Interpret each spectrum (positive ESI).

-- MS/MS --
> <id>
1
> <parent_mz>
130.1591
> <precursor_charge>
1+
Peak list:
{130.1590, 100} <C8H20N+ precursor>
{88.1126, 44} <C5H14N+>
{84.0449, 7}
{89.1158, 2}
{74.0971, 1}
{86.0967, 1}
Assignment: Ion formula C8H20N+; adduct and structure open. Elutes at 1069 s. Energy setting: 30.

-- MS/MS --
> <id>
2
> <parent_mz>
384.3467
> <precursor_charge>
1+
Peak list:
{97.1015, 100} <C7H13+>
{83.0861, 94} <C6H11+>
{338.3407, 87} <C22H44NO+>
{321.3156, 60} <C22H41O+>
{71.0864, 57} <C5H11+>
{81.0705, 55} <C6H9+>
{111.1171, 54} <C8H15+>
{57.0708, 54} <C4H9+>
{135.1165, 52} <C10H15+>
{303.3045, 51} <C22H39+>
{69.0706, 48} <C5H9+>
{95.0859, 44} <C7H11+>
{109.1017, 40} <C8H13+>
{121.1015, 33} <C9H13+>
Assignment: Likely formula C23H45NO3 ([M+H]+, ion C23H46NO3+). Elutes at 1071 s. Energy setting: 30.
Candidates for C23H45NO3 [M+H]+, with the chance of each: 23-amino-23-oxotricosanoic acid, NC(=O)CCCCCCCCCCCCCCCCCCCCCC(=O)O 0.14; other 0.86

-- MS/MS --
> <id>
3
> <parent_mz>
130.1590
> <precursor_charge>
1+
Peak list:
{130.1591, 100} <C8H20N+ precursor>
{88.1126, 45} <C5H14N+>
{84.0450, 7}
{89.1157, 2}
{74.0969, 1}
{86.0969, 1}
Assignment: Ion formula C8H20N+; adduct and structure open. Likely class: Organonitrogen compounds. Elutes at 1074 s. Energy setting: 30.

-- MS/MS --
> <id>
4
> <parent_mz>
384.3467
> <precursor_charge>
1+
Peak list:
{97.1016, 100} <C7H13+>
{83.0861, 77} <C6H11+>
{338.3410, 75} <C22H44NO+>
{111.1171, 55} <C8H15+>
{57.0707, 54} <C4H9+>
{303.3036, 48} <C22H39+>
{109.1017, 48} <C8H13+>
{95.0859, 48} <C7H11+>
{69.0708, 46} <C5H9+>
{114.0916, 43} <C6H12NO+>
{81.0705, 40} <C6H9+>
{121.1013, 39} <C9H13+>
{71.0862, 38} <C5H11+>
{59.0499, 35} <C3H7O+>
Assignment: Likely formula C23H45NO3 ([M+H]+, ion C23H46NO3+). Elutes at 1076 s. Energy setting: 30.
Candidates for C23H45NO3 [M+H]+, with the chance of each: 23-amino-23-oxotricosanoic acid, NC(=O)CCCCCCCCCCCCCCCCCCCCCC(=O)O 0.14; other 0.86

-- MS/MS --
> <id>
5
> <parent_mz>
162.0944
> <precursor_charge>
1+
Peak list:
{120.0477, 100} <C4H10NOS+>
{162.0943, 41} <C7H16NOS+ precursor>
{96.0116, 8}
{121.0464, 2}
Assignment: Ion formula C7H16NOS+; adduct and structure open. Elutes at 1076 s. Energy setting: 30.

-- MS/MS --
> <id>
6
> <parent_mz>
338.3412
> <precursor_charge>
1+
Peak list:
{83.0861, 100} <C6H11+>
{97.1016, 89} <C7H13+>
{69.0707, 79} <C5H9+>
{57.0707, 66} <C4H9+>
{71.0861, 55} <C5H11+>
{95.0860, 54} <C7H11+>
{81.0704, 54} <C6H9+>
{135.1169, 50} <C10H15+>
{111.1170, 43} <C8H15+>
{114.0915, 43} <C6H12NO+>
{109.1016, 41} <C8H13+>
{338.3411, 39} <C22H44NO+ precursor>
{149.1324, 36} <C11H17+>
{303.3042, 34} <C22H39+>
Assignment: Ion formula C22H44NO+; adduct and structure open. Elutes at 1073 s. Energy setting: 30.

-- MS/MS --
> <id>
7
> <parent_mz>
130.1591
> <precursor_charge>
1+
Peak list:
{130.1591, 100} <C8H20N+ precursor>
{88.1126, 46} <C5H14N+>
{84.0450, 7}
{89.1160, 1}
{86.0970, 1}
Assignment: Ion formula C8H20N+; adduct and structure open. Likely class: Organonitrogen compounds. Elutes at 1079 s. Energy setting: 30.

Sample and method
Source: Homo sapiens
Instrument: Thermo LTQ XL
Material: lung tissue
Method: reversed phase C18 UPLC, LTQ XL
This injection: chromatography: Reversed phase; ACQUITY UPLC BEH C18 (50 x 2.1mm,1.7um)
Title: Tissue Lipidomic Profiling for Detection of Non-Small Cell Lung Cancer
Accession: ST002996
